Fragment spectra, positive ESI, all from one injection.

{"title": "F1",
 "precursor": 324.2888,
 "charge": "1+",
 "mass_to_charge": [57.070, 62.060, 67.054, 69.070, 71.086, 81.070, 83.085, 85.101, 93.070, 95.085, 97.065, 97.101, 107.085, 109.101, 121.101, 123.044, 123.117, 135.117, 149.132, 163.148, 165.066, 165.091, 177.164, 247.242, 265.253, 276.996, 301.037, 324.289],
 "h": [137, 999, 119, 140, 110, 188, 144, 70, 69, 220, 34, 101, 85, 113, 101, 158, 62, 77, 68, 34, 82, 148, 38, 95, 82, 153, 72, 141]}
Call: NAE 18:2, C20H37NO2, [M+H]+; N-acylethanolamine by its class-specific fragments. The chain is known only by its carbons and double bonds. It comes off at 1.8 min.
Peak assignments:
324.289: precursor
265.253: C18H33O+ (C2H5NO lost)
247.242: C18H31+ (C2H7NO2 lost)
165.091: C10H13O2+
149.132: C11H17+
135.117: C10H15+
123.117: C9H15+
123.044: C7H7O2+
121.101: C9H13+
109.101: C8H13+
107.085: C8H11+
97.101: C7H13+
95.085: C7H11+
93.070: C7H9+
85.101: C6H13+
83.085: C6H11+
81.070: C6H9+
71.086: C5H11+
69.070: C5H9+
67.054: C5H7+
62.060: C2H8NO+
57.070: C4H9+

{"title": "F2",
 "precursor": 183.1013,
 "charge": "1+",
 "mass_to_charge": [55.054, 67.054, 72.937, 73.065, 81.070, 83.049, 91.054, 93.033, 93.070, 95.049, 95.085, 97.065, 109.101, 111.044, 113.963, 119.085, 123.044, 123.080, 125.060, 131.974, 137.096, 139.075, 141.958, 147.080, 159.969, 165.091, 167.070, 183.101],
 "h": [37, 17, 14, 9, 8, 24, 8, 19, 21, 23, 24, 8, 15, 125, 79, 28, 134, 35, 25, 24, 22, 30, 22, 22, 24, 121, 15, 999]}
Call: Composition C10H15O3+; not identified further. Estimated probability 1.00. It comes off at 1.8 min.
Peak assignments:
183.101: precursor
167.070: C9H11O3+ (CH4 lost)
165.091: C10H13O2+ (H2O lost)
147.080: C10H11O+ (2 H2O lost)
139.075: C8H11O2+ (C2H4O lost)
137.096: C9H13O+ (CH2O2 lost)
125.060: C7H9O2+ (C3H6O lost)
123.080: C8H11O+ (C2H4O2 lost)
123.044: C7H7O2+ (C3H8O lost)
119.085: C9H11+ (CH2O2 + H2O lost)
111.044: C6H7O2+ (C4H8O lost)
109.101: C8H13+ (C2H2O3 lost)
97.065: C6H9O+ (C4H6O2 lost)
95.085: C7H11+ (C3H4O3 lost)
95.049: C6H7O+ (C4H8O2 lost)
93.070: C7H9+ (C3H6O3 lost)
93.033: C6H5O+ (C4H10O2 lost)
91.054: C7H7+ (C3H8O3 lost)
83.049: C5H7O+
81.070: C6H9+
73.065: C4H9O+
67.054: C5H7+
55.054: C4H7+

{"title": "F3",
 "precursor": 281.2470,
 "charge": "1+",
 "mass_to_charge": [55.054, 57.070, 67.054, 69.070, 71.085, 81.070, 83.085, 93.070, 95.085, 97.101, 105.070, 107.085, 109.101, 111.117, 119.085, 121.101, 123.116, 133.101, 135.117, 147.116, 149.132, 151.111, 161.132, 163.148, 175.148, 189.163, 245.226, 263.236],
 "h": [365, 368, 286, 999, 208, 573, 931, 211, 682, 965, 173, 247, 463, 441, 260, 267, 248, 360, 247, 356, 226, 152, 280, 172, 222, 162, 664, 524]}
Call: Composition C18H33O2+; not identified further. Likely class: Fatty Acyls. Estimated probability 1.00. It comes off at 1.9 min.
Peak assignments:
263.236: C18H31O+ (H2O lost)
245.226: C18H29+ (2 H2O lost)
163.148: C12H19+
151.111: C10H15O+
149.132: C11H17+
147.116: C11H15+
135.117: C10H15+
133.101: C10H13+
123.116: C9H15+
121.101: C9H13+
119.085: C9H11+
111.117: C8H15+
109.101: C8H13+
107.085: C8H11+
105.070: C8H9+
97.101: C7H13+
95.085: C7H11+
93.070: C7H9+
83.085: C6H11+
81.070: C6H9+
71.085: C5H11+
69.070: C5H9+
67.054: C5H7+
57.070: C4H9+
55.054: C4H7+

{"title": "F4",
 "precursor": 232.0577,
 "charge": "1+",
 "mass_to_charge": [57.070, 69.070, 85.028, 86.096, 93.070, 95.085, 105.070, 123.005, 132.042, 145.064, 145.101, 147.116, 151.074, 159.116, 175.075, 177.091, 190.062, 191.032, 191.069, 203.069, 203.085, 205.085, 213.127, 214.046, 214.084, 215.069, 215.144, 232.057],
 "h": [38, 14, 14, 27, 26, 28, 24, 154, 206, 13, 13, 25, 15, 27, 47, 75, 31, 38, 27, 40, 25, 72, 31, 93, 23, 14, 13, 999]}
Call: Likely formula C10H11NO4 ([M+Na]+, ion C10H11NNaO4+). Estimated probability 0.98. It comes off at 1.9 min.
Peak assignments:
232.057: precursor
214.046: C10H9NNaO3+ (H2O lost)
191.032: C8H8NaO4+ (C2H3N lost)
145.064: C10H9O+ (H2NNaO3 lost)
132.042: C6H7NNaO+
123.005: C4H4NaO3+
105.070: C8H9+
95.085: C7H11+
93.070: C7H9+
85.028: C4H5O2+
69.070: C5H9+
57.070: C4H9+

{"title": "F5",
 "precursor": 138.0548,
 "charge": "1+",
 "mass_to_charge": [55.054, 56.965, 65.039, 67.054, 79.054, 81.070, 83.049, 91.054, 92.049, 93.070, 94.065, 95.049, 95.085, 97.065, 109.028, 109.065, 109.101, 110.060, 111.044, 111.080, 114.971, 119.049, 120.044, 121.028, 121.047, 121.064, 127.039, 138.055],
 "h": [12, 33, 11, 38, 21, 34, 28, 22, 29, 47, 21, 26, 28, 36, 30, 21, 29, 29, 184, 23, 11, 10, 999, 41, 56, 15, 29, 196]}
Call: Composition C7H8NO2+; not identified further. Possibly formed in the source. Estimated probability 1.00. It comes off at 1.8 min.
Peak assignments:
138.055: precursor
121.028: C7H5O2+ (NH3 lost)
120.044: C7H6NO+ (H2O lost)
111.044: C6H7O2+ (HCN lost)

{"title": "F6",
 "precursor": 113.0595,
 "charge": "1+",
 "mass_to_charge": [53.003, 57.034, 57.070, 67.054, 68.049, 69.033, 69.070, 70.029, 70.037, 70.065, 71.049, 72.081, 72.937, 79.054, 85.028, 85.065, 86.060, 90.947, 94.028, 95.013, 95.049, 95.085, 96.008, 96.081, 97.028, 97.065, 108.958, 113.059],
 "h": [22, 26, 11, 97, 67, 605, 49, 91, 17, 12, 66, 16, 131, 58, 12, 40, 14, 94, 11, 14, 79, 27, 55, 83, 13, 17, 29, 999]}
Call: Composition C6H9O2+; not identified further. Possibly formed in the source. Estimated probability 1.00. It comes off at 1.9 min.
Peak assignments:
113.059: precursor
95.049: C6H7O+ (H2O lost)
85.065: C5H9O+ (CO lost)
71.049: C4H7O+ (C2H2O lost)
69.070: C5H9+ (CO2 lost)
69.033: C4H5O+ (C2H4O lost)
67.054: C5H7+ (CH2O2 lost)
57.034: C3H5O+ (C3H4O lost)

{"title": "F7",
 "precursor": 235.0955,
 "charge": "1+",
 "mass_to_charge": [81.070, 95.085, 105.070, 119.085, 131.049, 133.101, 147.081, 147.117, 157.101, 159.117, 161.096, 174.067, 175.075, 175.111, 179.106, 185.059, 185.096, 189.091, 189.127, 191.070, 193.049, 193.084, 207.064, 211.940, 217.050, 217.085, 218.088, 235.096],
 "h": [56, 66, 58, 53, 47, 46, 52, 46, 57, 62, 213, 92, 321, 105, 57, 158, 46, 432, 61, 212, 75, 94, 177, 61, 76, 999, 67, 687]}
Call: Likely formula C13H14O4 ([M+H]+, ion C13H15O4+). Estimated probability 0.82. It comes off at 1.9 min.
Peak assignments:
235.096: precursor
217.085: C13H13O3+ (H2O lost)
207.064: C11H11O4+ (C2H4 lost)
193.049: C10H9O4+ (C3H6 lost)
191.070: C11H11O3+ (C2H4O lost)
189.091: C12H13O2+ (CH2O2 lost)
185.059: C12H9O2+ (CH6O2 lost)
179.106: C11H15O2+ (C2O2 lost)
175.075: C11H11O2+ (C2H4O2 lost)
161.096: C11H13O+ (C2H2O3 lost)
157.101: C12H13+ (CH2O4 lost)
147.117: C11H15+ (C2O4 lost)
147.081: C10H11O+ (C3H4O3 lost)
133.101: C10H13+
131.049: C9H7O+
119.085: C9H11+
105.070: C8H9+
95.085: C7H11+
81.070: C6H9+

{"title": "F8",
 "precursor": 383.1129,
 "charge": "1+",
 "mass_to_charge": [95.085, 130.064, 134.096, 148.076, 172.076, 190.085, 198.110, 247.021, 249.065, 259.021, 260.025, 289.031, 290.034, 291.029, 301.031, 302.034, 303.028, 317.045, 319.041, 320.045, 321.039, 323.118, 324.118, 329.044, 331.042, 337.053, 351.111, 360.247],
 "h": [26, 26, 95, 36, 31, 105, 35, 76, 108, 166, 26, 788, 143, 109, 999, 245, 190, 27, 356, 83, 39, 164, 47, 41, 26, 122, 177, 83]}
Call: Unassigned. It comes off at 1.8 min.

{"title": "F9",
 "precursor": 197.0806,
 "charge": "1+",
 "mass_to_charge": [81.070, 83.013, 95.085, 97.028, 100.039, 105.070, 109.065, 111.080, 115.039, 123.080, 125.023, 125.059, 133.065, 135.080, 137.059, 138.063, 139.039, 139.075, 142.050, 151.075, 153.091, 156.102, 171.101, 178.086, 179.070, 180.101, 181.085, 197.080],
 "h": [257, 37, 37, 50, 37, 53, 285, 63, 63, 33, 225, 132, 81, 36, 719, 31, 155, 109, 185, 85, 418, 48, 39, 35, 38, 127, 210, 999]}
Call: Likely formula C10H12O4 ([M+H]+, ion C10H13O4+). Estimated probability 0.92. It comes off at 1.8 min.
Peak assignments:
197.080: precursor
179.070: C10H11O3+ (H2O lost)
153.091: C9H13O2+ (CO2 lost)
151.075: C9H11O2+ (CH2O2 lost)
139.075: C8H11O2+ (C2H2O2 lost)
139.039: C7H7O3+ (C3H6O lost)
137.059: C8H9O2+ (C2H4O2 lost)
135.080: C9H11O+ (CH2O3 lost)
133.065: C9H9O+ (CH2O2 + H2O lost)
125.059: C7H9O2+ (C3H4O2 lost)
125.023: C6H5O3+ (C4H8O lost)
123.080: C8H11O+ (C2H2O3 lost)
115.039: C5H7O3+ (C5H6O lost)
111.080: C7H11O+ (C3H2O3 lost)
109.065: C7H9O+ (C3H4O3 lost)
105.070: C8H9+ (C2H4O4 lost)
97.028: C5H5O2+
95.085: C7H11+
83.013: C4H3O2+
81.070: C6H9+

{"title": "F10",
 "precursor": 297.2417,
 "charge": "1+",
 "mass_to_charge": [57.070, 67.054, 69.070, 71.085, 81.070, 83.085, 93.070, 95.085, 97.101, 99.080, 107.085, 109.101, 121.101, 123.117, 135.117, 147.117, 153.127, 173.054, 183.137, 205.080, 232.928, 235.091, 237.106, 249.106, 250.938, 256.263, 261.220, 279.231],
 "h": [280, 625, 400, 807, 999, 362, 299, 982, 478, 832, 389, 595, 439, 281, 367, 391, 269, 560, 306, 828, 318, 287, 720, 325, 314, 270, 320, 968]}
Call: Composition C18H33O3+; not identified further. Estimated probability 1.00. It comes off at 1.6 min.
Peak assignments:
279.231: C18H31O2+ (H2O lost)
261.220: C18H29O+ (2 H2O lost)
183.137: C11H19O2+
153.127: C10H17O+
147.117: C11H15+
135.117: C10H15+
123.117: C9H15+
121.101: C9H13+
109.101: C8H13+
107.085: C8H11+
99.080: C6H11O+
97.101: C7H13+
95.085: C7H11+
93.070: C7H9+
83.085: C6H11+
81.070: C6H9+
71.085: C5H11+
69.070: C5H9+
67.054: C5H7+
57.070: C4H9+

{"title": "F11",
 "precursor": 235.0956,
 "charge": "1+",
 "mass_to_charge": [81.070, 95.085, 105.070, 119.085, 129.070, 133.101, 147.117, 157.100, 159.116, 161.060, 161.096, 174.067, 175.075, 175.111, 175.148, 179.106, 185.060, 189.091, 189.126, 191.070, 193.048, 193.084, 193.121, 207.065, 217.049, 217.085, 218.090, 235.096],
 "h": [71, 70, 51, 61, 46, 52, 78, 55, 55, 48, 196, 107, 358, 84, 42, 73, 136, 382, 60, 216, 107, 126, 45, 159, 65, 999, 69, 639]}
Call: Likely formula C13H14O4 ([M+H]+, ion C13H15O4+). Estimated probability 0.83. It comes off at 1.7 min.
Peak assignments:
235.096: precursor
217.085: C13H13O3+ (H2O lost)
207.065: C11H11O4+ (C2H4 lost)
193.048: C10H9O4+ (C3H6 lost)
191.070: C11H11O3+ (C2H4O lost)
189.091: C12H13O2+ (CH2O2 lost)
185.060: C12H9O2+ (CH6O2 lost)
179.106: C11H15O2+ (C2O2 lost)
175.075: C11H11O2+ (C2H4O2 lost)
174.067: C11H10O2+•
161.096: C11H13O+ (C2H2O3 lost)
161.060: C10H9O2+ (C3H6O2 lost)
157.100: C12H13+ (CH2O4 lost)
147.117: C11H15+ (C2O4 lost)
133.101: C10H13+
129.070: C10H9+
119.085: C9H11+
105.070: C8H9+
95.085: C7H11+
81.070: C6H9+

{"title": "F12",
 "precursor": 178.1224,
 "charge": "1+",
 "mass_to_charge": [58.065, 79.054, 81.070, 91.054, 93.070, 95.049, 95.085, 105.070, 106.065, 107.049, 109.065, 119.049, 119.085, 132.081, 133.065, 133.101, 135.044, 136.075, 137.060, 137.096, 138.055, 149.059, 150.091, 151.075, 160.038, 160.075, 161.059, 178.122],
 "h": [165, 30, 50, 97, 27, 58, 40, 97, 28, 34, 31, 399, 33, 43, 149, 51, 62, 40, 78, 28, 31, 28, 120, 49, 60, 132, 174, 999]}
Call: Composition C11H16NO+; not identified further. Estimated probability 0.96. It comes off at 1.7 min.
Peak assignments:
178.122: precursor
150.091: C9H12NO+ (C2H4 lost)
137.096: C9H13O+ (C2H3N lost)
136.075: C8H10NO+ (C3H6 lost)
133.101: C10H13+ (CH3NO lost)
133.065: C9H9O+ (C2H7N lost)
132.081: C9H10N+ (C2H6O lost)
119.085: C9H11+ (C2H5NO lost)
119.049: C8H7O+ (C3H9N lost)
109.065: C7H9O+ (C4H7N lost)
107.049: C7H7O+ (C4H9N lost)
106.065: C7H8N+ (C4H8O lost)
105.070: C8H9+ (C3H7NO lost)
95.085: C7H11+ (C4H5NO lost)
95.049: C6H7O+ (C5H9N lost)
93.070: C7H9+ (C4H7NO lost)
91.054: C7H7+ (C4H9NO lost)
81.070: C6H9+ (C5H7NO lost)
79.054: C6H7+ (C5H9NO lost)
58.065: C3H8N+
Structure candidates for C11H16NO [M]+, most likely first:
(2-formylphenyl)methyl-trimethylazanium, C[N+](C)(C)Cc1ccccc1C=O, p=25%
trimethyl(phenacyl)azanium, C[N+](C)(C)CC(=O)c1ccccc1, p=4%
(3-formylphenyl)methyl-trimethylazanium, C[N+](C)(C)Cc1cccc(C=O)c1, p=3%
other, p=68%

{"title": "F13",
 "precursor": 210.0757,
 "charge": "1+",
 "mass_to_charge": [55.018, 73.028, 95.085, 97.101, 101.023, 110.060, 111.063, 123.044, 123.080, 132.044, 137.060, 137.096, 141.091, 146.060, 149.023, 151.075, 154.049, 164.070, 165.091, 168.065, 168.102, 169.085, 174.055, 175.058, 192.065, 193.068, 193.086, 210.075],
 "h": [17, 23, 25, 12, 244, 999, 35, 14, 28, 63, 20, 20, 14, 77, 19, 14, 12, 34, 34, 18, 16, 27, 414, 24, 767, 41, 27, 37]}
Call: Likely formula C10H11NO4 ([M+H]+, ion C10H12NO4+). Estimated probability 0.98. It comes off at 1.7 min.
Peak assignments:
210.075: precursor
192.065: C10H10NO3+ (H2O lost)
174.055: C10H8NO2+ (2 H2O lost)
146.060: C9H8NO+ (CH2O2 + H2O lost)
132.044: C8H6NO+ (C2H6O3 lost)
110.060: C6H8NO+
101.023: C4H5O3+
Structure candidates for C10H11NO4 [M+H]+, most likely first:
4-(2-hydroxyanilino)-4-oxobutanoic acid, O=C(O)CCC(=O)Nc1ccccc1O, p=38%
4-(2-amino-5-hydroxyphenyl)-4-oxobutanoic acid, Nc1ccc(O)cc1C(=O)CCC(=O)O, p=6%
other, p=56%

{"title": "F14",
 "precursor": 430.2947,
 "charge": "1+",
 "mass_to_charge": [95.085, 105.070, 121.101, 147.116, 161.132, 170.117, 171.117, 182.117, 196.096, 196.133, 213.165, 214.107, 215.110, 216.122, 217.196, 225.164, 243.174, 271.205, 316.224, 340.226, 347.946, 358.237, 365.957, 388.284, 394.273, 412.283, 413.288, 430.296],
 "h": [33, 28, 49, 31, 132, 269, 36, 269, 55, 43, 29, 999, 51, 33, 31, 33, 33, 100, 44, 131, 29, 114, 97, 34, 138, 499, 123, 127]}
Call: Level 3: C26H39NO4 | [M+H]+ | CCC(C)c1c(O)c(C(=O)C2C3C(C)CC(C)CC3C=CC2C2(C)OC2C)c(O)n1C or isomer. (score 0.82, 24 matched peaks). It comes off at 1.8 min.
Peak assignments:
430.296: precursor
412.283: C26H38NO3+ (H2O lost)
394.273: C26H36NO2+ (2 H2O lost)
388.284: C24H38NO3+ (C2H2O lost)
358.237: C22H32NO3+ (C4H8O lost)
340.226: C22H30NO2+ (C4H10O2 lost)
243.174: C17H23O+
225.164: C17H21+
214.107: C10H16NO4+
196.133: C11H18NO2+
196.096: C10H14NO3+
182.117: C10H16NO2+
171.117: C13H15+
170.117: C9H16NO2+
161.132: C12H17+
147.116: C11H15+
121.101: C9H13+
105.070: C8H9+
95.085: C7H11+

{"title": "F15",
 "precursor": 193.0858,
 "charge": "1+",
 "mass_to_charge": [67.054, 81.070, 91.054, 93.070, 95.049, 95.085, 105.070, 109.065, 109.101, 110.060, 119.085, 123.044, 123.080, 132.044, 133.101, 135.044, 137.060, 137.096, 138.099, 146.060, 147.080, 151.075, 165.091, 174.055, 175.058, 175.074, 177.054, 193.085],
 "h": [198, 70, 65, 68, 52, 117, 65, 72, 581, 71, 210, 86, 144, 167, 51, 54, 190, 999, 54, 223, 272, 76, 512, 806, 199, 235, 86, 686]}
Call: Composition C11H13O3+; not identified further. Estimated probability 1.00. It comes off at 1.9 min.
Peak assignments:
193.085: precursor
177.054: C10H9O3+ (CH4 lost)
175.074: C11H11O2+ (H2O lost)
165.091: C10H13O2+ (CO lost)
151.075: C9H11O2+ (C2H2O lost)
147.080: C10H11O+ (CH2O2 lost)
137.096: C9H13O+ (C2O2 lost)
137.060: C8H9O2+ (C3H4O lost)
135.044: C8H7O2+ (C3H6O lost)
123.080: C8H11O+ (C3H2O2 lost)
123.044: C7H7O2+ (C4H6O lost)
119.085: C9H11+ (C2H2O3 lost)
109.101: C8H13+ (C3O3 lost)
109.065: C7H9O+ (C4H4O2 lost)
105.070: C8H9+ (C3H4O3 lost)
95.085: C7H11+ (C4H2O3 lost)
95.049: C6H7O+ (C5H6O2 lost)
93.070: C7H9+
91.054: C7H7+
81.070: C6H9+
67.054: C5H7+

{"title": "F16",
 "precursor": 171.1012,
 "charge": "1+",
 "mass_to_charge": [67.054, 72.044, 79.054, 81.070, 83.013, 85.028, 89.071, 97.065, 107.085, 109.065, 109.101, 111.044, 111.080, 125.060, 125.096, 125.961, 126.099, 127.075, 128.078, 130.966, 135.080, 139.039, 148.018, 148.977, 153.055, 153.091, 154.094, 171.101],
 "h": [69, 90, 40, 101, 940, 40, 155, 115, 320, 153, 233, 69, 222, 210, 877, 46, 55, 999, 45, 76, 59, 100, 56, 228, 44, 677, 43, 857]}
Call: Composition C9H15O3+; not identified further. Estimated probability 1.00. It comes off at 1.9 min.
Peak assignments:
171.101: precursor
153.091: C9H13O2+ (H2O lost)
135.080: C9H11O+ (2 H2O lost)
127.075: C7H11O2+ (C2H4O lost)
125.096: C8H13O+ (CH2O2 lost)
125.060: C7H9O2+ (C2H6O lost)
111.080: C7H11O+ (C2H4O2 lost)
111.044: C6H7O2+ (C3H8O lost)
109.101: C8H13+ (CH2O3 lost)
109.065: C7H9O+ (C2H6O2 lost)
107.085: C8H11+ (CH2O2 + H2O lost)
97.065: C6H9O+ (C3H6O2 lost)
85.028: C4H5O2+ (C5H10O lost)
83.013: C4H3O2+ (C5H12O lost)
81.070: C6H9+ (C3H6O3 lost)
67.054: C5H7+

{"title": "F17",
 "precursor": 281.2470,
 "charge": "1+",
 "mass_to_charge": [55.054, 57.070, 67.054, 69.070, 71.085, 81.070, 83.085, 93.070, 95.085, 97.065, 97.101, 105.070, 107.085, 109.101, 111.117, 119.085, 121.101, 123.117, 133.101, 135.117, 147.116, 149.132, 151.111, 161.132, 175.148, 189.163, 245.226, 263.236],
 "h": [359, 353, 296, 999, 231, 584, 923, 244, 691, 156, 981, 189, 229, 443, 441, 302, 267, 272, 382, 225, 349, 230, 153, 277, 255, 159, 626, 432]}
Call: Composition C18H33O2+; not identified further. Likely class: Fatty Acyls. Estimated probability 1.00. It comes off at 1.7 min.
Peak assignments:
263.236: C18H31O+ (H2O lost)
245.226: C18H29+ (2 H2O lost)
151.111: C10H15O+
149.132: C11H17+
147.116: C11H15+
135.117: C10H15+
133.101: C10H13+
123.117: C9H15+
121.101: C9H13+
119.085: C9H11+
111.117: C8H15+
109.101: C8H13+
107.085: C8H11+
105.070: C8H9+
97.101: C7H13+
97.065: C6H9O+
95.085: C7H11+
93.070: C7H9+
83.085: C6H11+
81.070: C6H9+
71.085: C5H11+
69.070: C5H9+
67.054: C5H7+
57.070: C4H9+
55.054: C4H7+

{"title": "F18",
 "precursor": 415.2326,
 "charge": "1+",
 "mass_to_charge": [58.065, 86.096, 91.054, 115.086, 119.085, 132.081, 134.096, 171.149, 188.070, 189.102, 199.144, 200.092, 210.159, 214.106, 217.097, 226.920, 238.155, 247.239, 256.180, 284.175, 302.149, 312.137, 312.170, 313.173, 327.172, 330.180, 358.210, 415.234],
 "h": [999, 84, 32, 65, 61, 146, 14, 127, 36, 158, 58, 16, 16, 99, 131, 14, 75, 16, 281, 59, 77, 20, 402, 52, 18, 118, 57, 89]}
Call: Level 2: Tentoxin | C22H30N4O4 | [M+H]+ | CC(C)CC1NC(=O)C(C)N(C)C(=O)CNC(=O)C(=Cc2ccccc2)N(C)C1=O Isomers are not excluded. (Organic acids and derivatives / Carboxylic acids and derivatives). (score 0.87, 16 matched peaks). It comes off at 1.7 min.
Peak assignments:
415.234: precursor
358.210: C20H28N3O3+ (C2H3NO lost)
330.180: C18H24N3O3+ (C4H7NO lost)
312.170: C18H22N3O2+
284.175: C17H22N3O+
256.180: C16H22N3+
238.155: C12H20N3O2+
217.097: C12H13N2O2+
199.144: C10H19N2O2+
189.102: C11H13N2O+
188.070: C11H10NO2+
171.149: C9H19N2O+
132.081: C9H10N+
115.086: C5H11N2O+
91.054: C7H7+
86.096: C5H12N+
58.065: C3H8N+

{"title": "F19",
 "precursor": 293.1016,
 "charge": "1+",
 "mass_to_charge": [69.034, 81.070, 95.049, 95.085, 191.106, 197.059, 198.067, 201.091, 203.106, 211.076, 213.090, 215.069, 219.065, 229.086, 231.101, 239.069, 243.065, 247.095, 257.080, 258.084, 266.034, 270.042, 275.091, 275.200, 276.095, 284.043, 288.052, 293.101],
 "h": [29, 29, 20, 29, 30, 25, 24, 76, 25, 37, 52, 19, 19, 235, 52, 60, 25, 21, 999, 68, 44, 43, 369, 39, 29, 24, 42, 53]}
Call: [M+H]+ of C15H16O6. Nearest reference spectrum Altenuene, COc1cc(O)c2c(c1)C1=CC(O)C(O)CC1(C)OC2=O; the fit is partial, so an isomer is as likely. (Organoheterocyclic compounds / Benzopyrans). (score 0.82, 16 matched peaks). It comes off at 1.7 min.
Peak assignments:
293.101: precursor
275.091: C15H15O5+ (H2O lost)
257.080: C15H13O4+ (2 H2O lost)
239.069: C15H11O3+ (3 H2O lost)
231.101: C14H15O3+ (CH2O3 lost)
229.086: C14H13O3+ (CH2O2 + H2O lost)
215.069: C13H11O3+ (C2H6O3 lost)
213.090: C14H13O2+ (CH4O4 lost)
211.076: C14H11O2+ (CH6O4 lost)
203.106: C13H15O2+ (C2H2O4 lost)
201.091: C13H13O2+ (C2H4O4 lost)
197.059: C13H9O2+ (C2H8O4 lost)
191.106: C12H15O2+
69.034: C4H5O+

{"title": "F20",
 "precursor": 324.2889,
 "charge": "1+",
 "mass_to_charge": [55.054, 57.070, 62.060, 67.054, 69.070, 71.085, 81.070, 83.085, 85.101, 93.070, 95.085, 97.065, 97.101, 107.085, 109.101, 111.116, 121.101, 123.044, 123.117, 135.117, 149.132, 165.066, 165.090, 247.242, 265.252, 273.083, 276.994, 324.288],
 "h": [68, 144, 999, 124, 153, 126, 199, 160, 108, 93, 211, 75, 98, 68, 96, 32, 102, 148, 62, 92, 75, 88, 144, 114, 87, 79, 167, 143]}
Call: N-acylethanolamine; NAE 18:2; C20H37NO2; [M+H]+. It comes off at 1.7 min.
Peak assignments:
324.288: precursor
265.252: C18H33O+ (C2H5NO lost)
247.242: C18H31+ (C2H7NO2 lost)
165.090: C10H13O2+
149.132: C11H17+
135.117: C10H15+
123.117: C9H15+
123.044: C7H7O2+
121.101: C9H13+
109.101: C8H13+
107.085: C8H11+
97.101: C7H13+
97.065: C6H9O+
95.085: C7H11+
93.070: C7H9+
85.101: C6H13+
83.085: C6H11+
81.070: C6H9+
71.085: C5H11+
69.070: C5H9+
67.054: C5H7+
62.060: C2H8NO+
57.070: C4H9+
55.054: C4H7+

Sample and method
Study organism: Alternaria
Instrument: Q Exactive
Run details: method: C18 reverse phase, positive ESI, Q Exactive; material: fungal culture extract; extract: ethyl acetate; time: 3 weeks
Dataset: Chemical and Genetic Fungal Diversity
